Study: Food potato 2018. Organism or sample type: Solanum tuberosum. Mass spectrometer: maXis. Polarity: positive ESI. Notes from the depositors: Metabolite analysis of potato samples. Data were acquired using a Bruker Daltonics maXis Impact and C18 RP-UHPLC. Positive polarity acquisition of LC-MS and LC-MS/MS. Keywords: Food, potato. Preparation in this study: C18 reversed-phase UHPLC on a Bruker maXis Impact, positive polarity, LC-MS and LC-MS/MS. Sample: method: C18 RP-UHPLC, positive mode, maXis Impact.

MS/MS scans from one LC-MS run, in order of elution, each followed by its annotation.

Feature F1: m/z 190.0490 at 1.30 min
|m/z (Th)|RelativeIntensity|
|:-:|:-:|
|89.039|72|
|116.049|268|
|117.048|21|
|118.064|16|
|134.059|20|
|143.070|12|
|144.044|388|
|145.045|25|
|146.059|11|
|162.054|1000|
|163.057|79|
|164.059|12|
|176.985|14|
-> [M+H]+ of Kynurenic acid (C10H7NO3); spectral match. O=C(O)c1cc(=O)c2ccccc2[nH]1 Could also be 1-oxo-1,2-dihydroisoquinoline-3-carboxylic acid (O=C(O)c1cc2ccccc2c(=O)[nH]1). Compound class: Organoheterocyclic compounds > Quinolines and derivatives.
Fragment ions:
89.039: C7H5+ loss of C3H3NO3
116.049: C8H6N+ loss of C2H2O3
134.059: C8H8NO+ loss of C2O2
144.044: C9H6NO+ loss of CH2O2
162.054: C9H8NO2+ loss of CO

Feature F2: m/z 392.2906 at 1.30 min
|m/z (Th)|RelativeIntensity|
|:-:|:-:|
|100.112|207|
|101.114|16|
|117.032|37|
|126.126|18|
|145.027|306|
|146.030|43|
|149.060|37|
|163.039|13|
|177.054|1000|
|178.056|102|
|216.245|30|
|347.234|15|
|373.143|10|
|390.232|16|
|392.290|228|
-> Ion C22H38N3O3+, likely [M+H]+ of C22H37N3O3; structure open.
Chance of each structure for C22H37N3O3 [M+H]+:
COc1cc(C=CC(=O)N(CCCCN(C)C)CCCCN(C)C)ccc1O (in silico) 0.21
not listed 0.79
Fragment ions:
100.112: C6H14N+
145.027: C9H5O2+
177.054: C10H9O3+
392.290: C22H38N3O3+ (precursor)

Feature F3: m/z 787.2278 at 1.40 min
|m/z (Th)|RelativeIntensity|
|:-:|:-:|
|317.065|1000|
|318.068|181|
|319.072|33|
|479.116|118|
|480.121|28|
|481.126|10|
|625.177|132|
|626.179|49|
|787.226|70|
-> The ion is C34H43O21+. Likely class: Flavonoids.
Chance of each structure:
COc1cc(-c2oc3cc(OC4OC(COC5OC(C)C(O)C(O)C5O)C(O)C(O)C4O)cc(O)c3c(=O)c2OC2OC(CO)C(O)C(O)C2O)ccc1O as [M+H]+ 0.12
COc1cc(-c2oc3cc(OC4OC(CO)C(O)C(O)C4O)cc(O)c3c(=O)c2OC2OC(COC3OC(C)C(O)C(O)C3O)C(O)C(O)C2O)ccc1O as [M+H]+ 0.08
COc1ccc(-c2oc3cc(OC4OC(CO)C(O)C(O)C4O)cc(O)c3c(=O)c2OC2OC(COC3OC(C)C(O)C(O)C3O)C(O)C(O)C2O)cc1O as [M+H]+ 0.07
COc1cc(-c2[o+]c3cc(O)cc(OC4OC(CO)C(O)C(O)C4O)c3cc2OC2OC(COC3OC(C)C(O)C(O)C3O)C(O)C(O)C2O)cc(O)c1O as [M]+ 0.07
not listed 0.66
Fragment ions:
317.065: C16H13O7+
787.226: C34H43O21+ (precursor)

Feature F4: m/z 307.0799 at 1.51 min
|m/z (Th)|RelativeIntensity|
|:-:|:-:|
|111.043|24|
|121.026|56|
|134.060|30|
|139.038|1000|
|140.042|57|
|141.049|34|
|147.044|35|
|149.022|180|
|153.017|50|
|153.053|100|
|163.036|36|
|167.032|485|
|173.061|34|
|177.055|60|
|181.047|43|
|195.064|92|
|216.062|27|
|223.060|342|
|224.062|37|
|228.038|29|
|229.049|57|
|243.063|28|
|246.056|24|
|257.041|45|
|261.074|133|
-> Ion C15H15O7+, likely [M+H]+ of C15H14O7; structure open.
Chance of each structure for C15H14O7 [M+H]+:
COC(=O)c1cc(CC(=O)c2c(O)cc(O)cc2O)c(C)o1 0.07
Epigallocatechin, Oc1cc(O)c2c(c1)OC(c1cc(O)c(O)c(O)c1)C(O)C2 0.05
not listed 0.88
Fragment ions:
121.026: C7H5O2+ loss of C8H10O5
139.038: C7H7O3+ loss of C8H8O4
149.022: C8H5O3+ loss of C7H10O4
153.017: C7H5O4+ loss of C8H10O3
153.053: C8H9O3+ loss of C7H6O4
167.032: C8H7O4+ loss of C7H8O3
177.055: C10H9O3+ loss of C5H6O4
181.047: C9H9O4+ loss of C6H6O3
195.064: C10H11O4+ loss of C5H4O3
223.060: C11H11O5+ loss of C4H4O2
229.049: C13H9O4+ loss of C2H6O3
257.041: C14H9O5+ loss of CH6O2
261.074: C14H13O5+ loss of CH2O2

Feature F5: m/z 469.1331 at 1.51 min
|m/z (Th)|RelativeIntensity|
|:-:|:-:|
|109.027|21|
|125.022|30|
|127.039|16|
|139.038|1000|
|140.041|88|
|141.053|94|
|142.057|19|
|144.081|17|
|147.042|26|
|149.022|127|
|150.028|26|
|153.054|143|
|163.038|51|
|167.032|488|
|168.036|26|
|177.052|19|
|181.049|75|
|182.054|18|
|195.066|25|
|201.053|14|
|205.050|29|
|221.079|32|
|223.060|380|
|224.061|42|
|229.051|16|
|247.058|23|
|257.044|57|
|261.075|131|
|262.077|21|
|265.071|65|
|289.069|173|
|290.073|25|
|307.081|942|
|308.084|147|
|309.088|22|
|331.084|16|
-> Ion C21H25O12+, likely [M+H]+ of C21H24O12; structure open.
Fragment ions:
139.038: C7H7O3+
141.053: C7H9O3+
149.022: C8H5O3+
153.054: C8H9O3+
163.038: C9H7O3+
167.032: C8H7O4+
181.049: C9H9O4+
223.060: C11H11O5+
257.044: C14H9O5+
261.075: C14H13O5+
265.071: C13H13O6+
289.069: C15H13O6+ loss of C6H12O6
307.081: C15H15O7+ loss of C6H10O5

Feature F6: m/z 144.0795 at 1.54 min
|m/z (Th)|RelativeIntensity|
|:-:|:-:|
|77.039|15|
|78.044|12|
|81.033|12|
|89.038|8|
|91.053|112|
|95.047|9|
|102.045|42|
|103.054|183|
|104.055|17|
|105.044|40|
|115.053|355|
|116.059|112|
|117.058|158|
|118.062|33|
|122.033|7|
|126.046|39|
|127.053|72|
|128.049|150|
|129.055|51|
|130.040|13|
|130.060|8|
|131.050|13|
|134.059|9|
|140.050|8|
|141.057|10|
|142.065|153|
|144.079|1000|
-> The ion is C10H10N+. Likely class: Indoles and derivatives.
Fragment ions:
77.039: C6H5+ loss of C4H5N
91.053: C7H7+ loss of C3H3N
103.054: C8H7+ loss of C2H3N
115.053: C9H7+ loss of CH3N
127.053: C10H7+ loss of NH3
128.049: C9H6N+ loss of CH4
144.079: C10H10N+ (precursor)

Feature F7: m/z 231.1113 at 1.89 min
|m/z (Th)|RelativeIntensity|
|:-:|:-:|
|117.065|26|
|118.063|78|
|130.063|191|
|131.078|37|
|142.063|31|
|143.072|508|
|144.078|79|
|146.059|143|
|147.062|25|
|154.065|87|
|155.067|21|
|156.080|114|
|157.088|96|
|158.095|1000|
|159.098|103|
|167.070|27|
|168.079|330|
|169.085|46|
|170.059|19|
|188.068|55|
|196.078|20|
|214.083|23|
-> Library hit: Tetrahydroharman-3-carboxylic acid; C13H14N2O2; [M+H]+; CC1NC(C(=O)O)Cc2c1[nH]c1ccccc21. Belongs to Harmala alkaloids.
Fragment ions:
117.065: C4H9N2O2+ loss of C9H6
118.063: C8H8N+ loss of C5H7NO2
130.063: C9H8N+ indolylmethyl (quinolinium)
142.063: C10H8N+ loss of C3H7NO2
144.078: C10H10N+ loss of C3H5NO2
146.059: C9H8NO+ loss of C4H7NO
154.065: C11H8N+ loss of C2H7NO2
156.080: C11H10N+ loss of C2H5NO2
158.095: C11H12N+ loss of C2H3NO2
168.079: C12H10N+ loss of CH5NO2
188.068: C11H10NO2+ loss of C2H5N
214.083: C13H12NO2+ loss of NH3

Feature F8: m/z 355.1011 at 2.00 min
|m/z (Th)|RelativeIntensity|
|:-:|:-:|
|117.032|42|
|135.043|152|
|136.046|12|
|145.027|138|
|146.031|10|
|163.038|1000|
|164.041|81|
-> Putatively Chlorogenic Acid (C16H18O9, [M+H]+): O=C(C=Cc1ccc(O)c(O)c1)OC1CC(O)(C(=O)O)CC(O)C1O The isomer Cryptochlorogenic acid (O=C(C=Cc1ccc(O)c(O)c1)OC1C(O)CC(O)(C(=O)O)CC1O) fits about as well. Compound class: Organic oxygen compounds / Organooxygen compounds.
Fragment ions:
117.032: C8H5O+
135.043: C8H7O2+
145.027: C9H5O2+
163.038: C9H7O3+ loss of C7H12O6

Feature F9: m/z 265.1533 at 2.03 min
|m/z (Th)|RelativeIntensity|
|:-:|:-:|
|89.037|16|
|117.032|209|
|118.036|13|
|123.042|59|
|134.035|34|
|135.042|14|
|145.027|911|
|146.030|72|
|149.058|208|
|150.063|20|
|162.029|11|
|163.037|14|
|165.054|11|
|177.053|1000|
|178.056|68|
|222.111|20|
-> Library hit: Feruloylputrescine; C14H20N2O3; [M+H]+; COc1cc(C=CC(=O)NCCCCN)ccc1O. Compound class: Phenylpropanoids and polyketides / Cinnamic acids and derivatives.
Fragment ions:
89.037: C7H5+ loss of C7H16N2O3
117.032: C8H5O+ loss of C6H16N2O2
135.042: C8H7O2+ loss of C6H14N2O
145.027: C9H5O2+ loss of C5H16N2O
149.058: C9H9O2+ (*C=Cc1ccc(O)c(OC)c1)
177.053: C10H9O3+ feruloyl acylium

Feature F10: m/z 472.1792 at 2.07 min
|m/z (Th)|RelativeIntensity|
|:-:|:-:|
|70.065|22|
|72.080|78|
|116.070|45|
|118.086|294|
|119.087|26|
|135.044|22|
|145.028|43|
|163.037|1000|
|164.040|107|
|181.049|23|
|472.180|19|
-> The ion is C21H30NO11+.
Fragment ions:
72.080: C4H10N+
116.070: C5H10NO2+
118.086: C5H12NO2+
145.028: C9H5O2+
163.037: C9H7O3+
472.180: C21H30NO11+ (precursor)

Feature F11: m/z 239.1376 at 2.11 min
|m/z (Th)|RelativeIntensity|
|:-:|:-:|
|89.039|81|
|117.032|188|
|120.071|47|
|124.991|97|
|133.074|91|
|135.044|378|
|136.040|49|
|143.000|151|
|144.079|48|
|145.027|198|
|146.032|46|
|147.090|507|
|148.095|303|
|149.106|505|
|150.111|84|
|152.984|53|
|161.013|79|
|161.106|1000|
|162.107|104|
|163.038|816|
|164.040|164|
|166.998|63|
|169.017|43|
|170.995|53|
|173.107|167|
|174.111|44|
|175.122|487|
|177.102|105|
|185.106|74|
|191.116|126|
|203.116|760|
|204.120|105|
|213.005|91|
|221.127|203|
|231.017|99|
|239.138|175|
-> Ion C12H19N2O3+, likely [M+H]+ of C12H18N2O3; structure open.
Chance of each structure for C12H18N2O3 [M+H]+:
OCC(O)C(O)Cc1cnc2c(n1)CCCC2 (in silico) 0.13
Cc1cc(C2CC(O)C(CO)O2)c(C)nc1N 0.04
not listed 0.83
Fragment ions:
89.039: C7H5+ loss of C5H14N2O3
117.032: C8H5O+ loss of C4H14N2O2
133.074: C8H9N2+ loss of C4H10O3
135.044: C8H7O2+ loss of C4H12N2O
144.079: C10H10N+ loss of C2H9NO3
147.090: C9H11N2+ loss of C3H8O3
148.095: C6H14NO3+ loss of C6H5N
149.106: C9H13N2+ loss of C3H6O3
161.106: C10H13N2+ loss of C2H6O3
173.107: C11H13N2+ loss of CH6O3
175.122: C11H15N2+ loss of CH2O2 + H2O
177.102: C10H13N2O+ loss of C2H6O2
185.106: C12H13N2+ loss of 3 H2O
191.116: C11H15N2O+ loss of CH4O2
203.116: C12H15N2O+ loss of 2 H2O
221.127: C12H17N2O2+ loss of H2O
239.138: C12H19N2O3+ (precursor)

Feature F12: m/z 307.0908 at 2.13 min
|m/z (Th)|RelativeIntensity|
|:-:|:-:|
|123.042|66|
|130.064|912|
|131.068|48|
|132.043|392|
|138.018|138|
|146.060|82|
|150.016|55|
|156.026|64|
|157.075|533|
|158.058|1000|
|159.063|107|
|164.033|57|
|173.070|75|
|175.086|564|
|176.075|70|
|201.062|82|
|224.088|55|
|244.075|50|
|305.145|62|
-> Ion C14H15N2O6+, likely [M+H]+ of C14H14N2O6; structure open.
Fragment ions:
123.042: C7H7O2+ loss of C7H8N2O4
130.064: C9H8N+ loss of C5H7NO6
132.043: C8H6NO+ loss of C6H9NO5
138.018: C6H4NO3+ loss of C8H11NO3
146.060: C9H8NO+ loss of C5H7NO5
156.026: C6H6NO4+ loss of C8H9NO2
157.075: C10H9N2+ loss of C4H6O6
158.058: C10H8NO+ loss of C4H7NO5
164.033: C8H6NO3+ loss of C6H9NO3
173.070: C10H9N2O+ loss of C4H6O5
175.086: C10H11N2O+ loss of C4H4O5

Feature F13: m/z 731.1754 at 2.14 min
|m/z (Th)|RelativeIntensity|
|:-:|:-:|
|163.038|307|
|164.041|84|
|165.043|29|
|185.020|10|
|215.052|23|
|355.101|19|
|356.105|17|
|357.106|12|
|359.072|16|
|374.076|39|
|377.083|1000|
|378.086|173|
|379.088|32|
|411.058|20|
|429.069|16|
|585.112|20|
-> The ion is C32H36NaO18+. Likely class: Organooxygen compounds.
Fragment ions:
163.038: C9H7O3+

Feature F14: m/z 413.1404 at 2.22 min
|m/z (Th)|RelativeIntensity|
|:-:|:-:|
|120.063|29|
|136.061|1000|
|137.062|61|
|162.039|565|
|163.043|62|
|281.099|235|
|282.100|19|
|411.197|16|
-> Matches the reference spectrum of N6-Threonylcarbamoyladenosine. Formula C15H20N6O8, ion [M+H]+, structure CC(O)C(NC(=O)Nc1ncnc2c1ncn2C1OC(CO)C(O)C1O)C(=O)O. Compound class: Nucleosides, nucleotides, and analogues > Purine nucleosides.

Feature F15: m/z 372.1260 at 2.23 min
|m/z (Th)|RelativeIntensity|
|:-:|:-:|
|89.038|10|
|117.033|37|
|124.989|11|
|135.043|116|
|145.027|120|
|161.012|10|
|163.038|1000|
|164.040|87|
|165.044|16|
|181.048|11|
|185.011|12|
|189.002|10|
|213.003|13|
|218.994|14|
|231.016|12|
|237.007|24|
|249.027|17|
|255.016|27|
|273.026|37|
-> Ion C16H22NO9+, likely [M+NH4]+ of C16H18O9; structure open. Likely class: Cinnamic acids and derivatives.
Fragment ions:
135.043: C8H7O2+
145.027: C9H5O2+
163.038: C9H7O3+

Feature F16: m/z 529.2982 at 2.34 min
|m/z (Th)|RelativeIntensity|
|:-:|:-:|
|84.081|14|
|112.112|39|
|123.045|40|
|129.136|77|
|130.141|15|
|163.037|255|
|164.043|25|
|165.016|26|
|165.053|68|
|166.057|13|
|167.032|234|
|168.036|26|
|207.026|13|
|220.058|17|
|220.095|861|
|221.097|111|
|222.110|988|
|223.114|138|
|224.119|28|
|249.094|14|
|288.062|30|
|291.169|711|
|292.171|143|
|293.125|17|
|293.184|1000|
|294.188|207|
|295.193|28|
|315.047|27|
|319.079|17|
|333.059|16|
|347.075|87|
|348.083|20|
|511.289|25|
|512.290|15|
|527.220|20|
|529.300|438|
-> Ion C28H41N4O6+, likely [M+H]+ of C28H40N4O6; structure open. Likely class: Phenols.
Fragment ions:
163.037: C9H7O3+
165.053: C9H9O3+
167.032: C8H7O4+
220.095: C12H14NO3+
222.110: C12H16NO3+
293.184: C16H25N2O3+
529.300: C28H41N4O6+ (precursor)

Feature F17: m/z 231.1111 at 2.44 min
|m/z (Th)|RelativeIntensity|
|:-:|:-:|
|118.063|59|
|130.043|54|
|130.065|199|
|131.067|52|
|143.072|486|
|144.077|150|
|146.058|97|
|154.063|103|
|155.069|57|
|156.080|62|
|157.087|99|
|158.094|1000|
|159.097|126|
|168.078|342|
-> Level 2: Tetrahydroharman-3-carboxylic acid | C13H14N2O2 | [M+H]+ | CC1NC(C(=O)O)Cc2c1[nH]c1ccccc21 A positional isomer or stereoisomer could give the same spectrum. Belongs to Alkaloids and derivatives / Harmala alkaloids.
Fragment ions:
118.063: C8H8N+ loss of C5H7NO2
130.065: C9H8N+ indolylmethyl (quinolinium)
146.058: C9H8NO+ loss of C4H7NO
154.063: C11H8N+ loss of C2H7NO2
156.080: C11H10N+ loss of C2H5NO2
158.094: C11H12N+ loss of C2H3NO2

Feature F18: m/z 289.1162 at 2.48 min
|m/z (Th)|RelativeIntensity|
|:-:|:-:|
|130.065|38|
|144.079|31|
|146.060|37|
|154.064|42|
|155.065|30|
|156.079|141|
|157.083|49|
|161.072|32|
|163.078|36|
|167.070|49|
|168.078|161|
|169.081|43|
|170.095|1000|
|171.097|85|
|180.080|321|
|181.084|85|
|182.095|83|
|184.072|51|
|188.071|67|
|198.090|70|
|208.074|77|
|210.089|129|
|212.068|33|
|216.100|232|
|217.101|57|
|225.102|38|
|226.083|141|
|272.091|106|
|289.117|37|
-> Ion C15H17N2O4+, likely [M+H]+ of C15H16N2O4; structure open.
Chance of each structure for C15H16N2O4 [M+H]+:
O=C(O)CCC1NC(C(=O)O)Cc2c1[nH]c1ccccc21 0.49
O=C(O)CCC1(C(=O)O)NCCc2c1[nH]c1ccccc21 0.09
not listed 0.42
Fragment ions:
154.064: C11H8N+ loss of C4H9NO4
156.079: C11H10N+ loss of C4H7NO4
167.070: C9H11O3+ loss of C6H6N2O
170.095: C12H12N+ loss of C3H5NO4
180.080: C13H10N+ loss of C2H7NO4
182.095: C13H12N+ loss of C2H5NO4
188.071: C11H10NO2+ loss of C4H7NO2
198.090: C13H12NO+ loss of C2H5NO3
208.074: C14H10NO+ loss of CH7NO3
210.089: C14H12NO+ loss of CH5NO3
216.100: C13H14NO2+ loss of C2H3NO2
226.083: C14H12NO2+ loss of CH5NO2
272.091: C15H14NO4+ loss of NH3
289.117: C15H17N2O4+ (precursor)
